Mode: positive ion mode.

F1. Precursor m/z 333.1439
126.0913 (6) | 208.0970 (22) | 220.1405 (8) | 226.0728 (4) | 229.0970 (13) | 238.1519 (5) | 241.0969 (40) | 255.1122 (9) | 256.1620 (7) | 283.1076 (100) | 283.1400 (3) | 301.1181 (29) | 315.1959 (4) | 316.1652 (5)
Ion C17H21N2O5+, likely [M+H]+ of C17H20N2O5; structure open. Retention 11.4 min.

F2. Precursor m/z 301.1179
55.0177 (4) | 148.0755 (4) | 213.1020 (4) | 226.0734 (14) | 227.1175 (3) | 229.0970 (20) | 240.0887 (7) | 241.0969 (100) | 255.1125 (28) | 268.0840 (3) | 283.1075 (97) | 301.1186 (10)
Composition C16H17N2O4+; not identified further. Retention 11.4 min.

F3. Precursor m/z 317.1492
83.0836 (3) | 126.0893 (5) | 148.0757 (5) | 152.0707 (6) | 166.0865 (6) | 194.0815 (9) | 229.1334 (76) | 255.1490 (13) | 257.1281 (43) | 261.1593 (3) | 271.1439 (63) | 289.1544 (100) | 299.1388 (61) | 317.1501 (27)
Ion C17H21N2O4+, likely [M+H]+ of C17H20N2O4; structure open. Class: Tetrapyrroles and derivatives. Retention 11.4 min.
Candidates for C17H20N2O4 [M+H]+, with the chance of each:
CCC1=C(C)C(=O)NC1=Cc1[nH]c(C=O)c(CCC(=O)O)c1C (in silico), p=0.11
CCC1=C(C)C(=Cc2[nH]c(C=O)c(CCC(=O)O)c2C)NC1=O (in silico), p=0.05
something else, p=0.84

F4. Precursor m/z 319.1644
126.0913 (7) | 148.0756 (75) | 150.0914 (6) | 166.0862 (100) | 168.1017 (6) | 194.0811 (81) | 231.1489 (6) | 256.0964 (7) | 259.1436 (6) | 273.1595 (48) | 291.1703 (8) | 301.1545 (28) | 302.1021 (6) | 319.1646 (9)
Ion C17H23N2O4+, likely [M+H]+ of C17H22N2O4; structure open. Retention 11.5 min.

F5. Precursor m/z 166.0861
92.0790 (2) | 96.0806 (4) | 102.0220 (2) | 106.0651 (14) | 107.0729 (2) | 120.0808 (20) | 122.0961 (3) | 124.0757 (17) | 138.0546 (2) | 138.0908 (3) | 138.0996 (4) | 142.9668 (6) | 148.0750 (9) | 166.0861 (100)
Composition C9H12NO2+; not identified further. Retention 11.5 min.

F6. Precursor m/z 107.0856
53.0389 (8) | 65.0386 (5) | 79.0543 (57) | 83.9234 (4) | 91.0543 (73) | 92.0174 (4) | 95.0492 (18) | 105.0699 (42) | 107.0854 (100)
Composition C8H11+; not identified further. Retention 11.5 min.

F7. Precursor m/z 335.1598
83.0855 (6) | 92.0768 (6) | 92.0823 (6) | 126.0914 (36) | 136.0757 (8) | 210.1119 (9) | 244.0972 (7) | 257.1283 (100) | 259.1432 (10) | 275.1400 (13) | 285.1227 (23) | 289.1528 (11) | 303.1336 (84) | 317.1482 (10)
Ion C17H23N2O5+, likely [M+H]+ of C17H22N2O5; structure open. Retention 11.5 min.

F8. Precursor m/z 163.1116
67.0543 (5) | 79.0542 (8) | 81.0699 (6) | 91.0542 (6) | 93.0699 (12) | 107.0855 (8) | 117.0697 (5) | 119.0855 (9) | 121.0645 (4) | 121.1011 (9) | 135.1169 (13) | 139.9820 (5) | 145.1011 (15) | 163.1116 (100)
Composition C11H15O+; not identified further. Retention 11.6 min.

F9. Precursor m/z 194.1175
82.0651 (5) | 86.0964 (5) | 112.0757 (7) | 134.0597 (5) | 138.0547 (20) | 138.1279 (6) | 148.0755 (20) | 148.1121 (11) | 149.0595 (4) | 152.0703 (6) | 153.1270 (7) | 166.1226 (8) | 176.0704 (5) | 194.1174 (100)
Composition C11H16NO2+; not identified further. Retention 11.6 min.
Candidates, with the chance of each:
4-methyl-2-(pent-4-ynoylamino)pentanoic acid, C#CCCC(=O)NC(CC(C)C)C(=O)O as [M+H-H2O]+, p=0.08
C=C1CC(N2CCCCC2)=C(O)C1=O as [M+H]+, p=0.04
something else, p=0.88

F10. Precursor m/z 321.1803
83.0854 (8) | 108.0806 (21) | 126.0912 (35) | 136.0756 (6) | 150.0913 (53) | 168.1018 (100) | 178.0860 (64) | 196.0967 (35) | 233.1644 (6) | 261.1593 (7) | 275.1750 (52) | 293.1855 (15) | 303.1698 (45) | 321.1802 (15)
Ion C17H25N2O4+, likely [M+H]+ of C17H24N2O4; structure open. Retention 11.6 min.

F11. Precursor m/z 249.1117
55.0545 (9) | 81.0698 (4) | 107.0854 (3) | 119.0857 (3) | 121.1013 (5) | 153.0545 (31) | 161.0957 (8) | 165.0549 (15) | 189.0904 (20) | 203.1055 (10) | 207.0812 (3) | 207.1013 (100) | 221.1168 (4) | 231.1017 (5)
Composition C14H17O4+; not identified further. Retention 11.6 min.

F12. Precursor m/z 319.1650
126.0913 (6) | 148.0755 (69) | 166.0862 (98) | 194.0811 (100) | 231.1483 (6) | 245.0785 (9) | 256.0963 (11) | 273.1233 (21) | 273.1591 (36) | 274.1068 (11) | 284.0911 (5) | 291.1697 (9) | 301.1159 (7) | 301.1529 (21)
Composition C17H23N2O4+; not identified further. Retention 11.6 min.

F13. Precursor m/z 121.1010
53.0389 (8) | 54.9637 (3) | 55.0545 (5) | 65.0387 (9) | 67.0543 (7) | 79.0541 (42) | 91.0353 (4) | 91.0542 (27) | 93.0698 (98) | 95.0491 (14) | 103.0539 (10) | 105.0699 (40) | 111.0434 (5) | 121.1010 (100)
Composition C9H13+; not identified further. Retention 11.6 min.

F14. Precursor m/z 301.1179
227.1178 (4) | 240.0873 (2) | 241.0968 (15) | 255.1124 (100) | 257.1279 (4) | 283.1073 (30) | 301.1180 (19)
Ion C16H17N2O4+, likely [M+H]+ of C16H16N2O4; structure open. Retention 11.7 min.
Candidates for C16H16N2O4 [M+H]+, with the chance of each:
C=CC1=C(C)C(=CC2=C(C)C(=CCC(=O)O)C(=O)N2)NC1=O (in silico), p=0.05
C=CC1=C(C)C(=O)NC1=CC1=C(C)C(=CCC(=O)O)C(=O)N1 (in silico), p=0.05
something else, p=0.90

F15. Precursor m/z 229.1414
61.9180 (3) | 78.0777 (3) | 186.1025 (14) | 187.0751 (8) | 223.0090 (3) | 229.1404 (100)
No confident match or formula. Retention 11.7 min.

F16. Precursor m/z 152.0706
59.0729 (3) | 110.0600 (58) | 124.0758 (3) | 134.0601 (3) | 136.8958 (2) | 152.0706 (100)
Composition C8H10NO2+; not identified further. Retention 11.7 min.

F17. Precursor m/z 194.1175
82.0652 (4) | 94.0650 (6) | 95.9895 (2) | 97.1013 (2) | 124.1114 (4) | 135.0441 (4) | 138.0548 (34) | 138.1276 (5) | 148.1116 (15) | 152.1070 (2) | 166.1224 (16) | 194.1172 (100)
Ion C11H16NO2+, likely [M+H]+ of C11H15NO2; structure open. Retention 11.8 min.

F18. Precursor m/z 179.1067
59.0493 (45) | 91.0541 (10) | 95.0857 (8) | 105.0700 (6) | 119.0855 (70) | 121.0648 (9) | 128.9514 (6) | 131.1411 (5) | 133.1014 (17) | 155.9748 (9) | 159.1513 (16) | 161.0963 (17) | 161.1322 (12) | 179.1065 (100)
Composition C11H15O2+; not identified further. Retention 11.8 min.

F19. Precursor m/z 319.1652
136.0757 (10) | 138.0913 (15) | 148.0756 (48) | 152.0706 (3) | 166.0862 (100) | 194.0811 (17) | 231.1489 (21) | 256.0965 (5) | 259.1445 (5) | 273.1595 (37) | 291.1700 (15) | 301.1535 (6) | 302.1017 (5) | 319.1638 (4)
Composition C17H23N2O4+; not identified further. Retention 11.8 min.

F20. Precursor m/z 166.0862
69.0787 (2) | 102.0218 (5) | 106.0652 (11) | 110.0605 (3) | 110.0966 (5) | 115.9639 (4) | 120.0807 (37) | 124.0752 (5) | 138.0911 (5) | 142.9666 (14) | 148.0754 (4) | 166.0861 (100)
Composition C9H12NO2+; not identified further. Retention 11.8 min.

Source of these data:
Species: Homo sapiens
Material: stool
Extract: wet
Method: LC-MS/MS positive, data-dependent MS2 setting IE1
Treatment: omnivore diet
Title: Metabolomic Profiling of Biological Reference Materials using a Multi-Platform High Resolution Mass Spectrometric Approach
Tags: Metabolomics, Biofluid
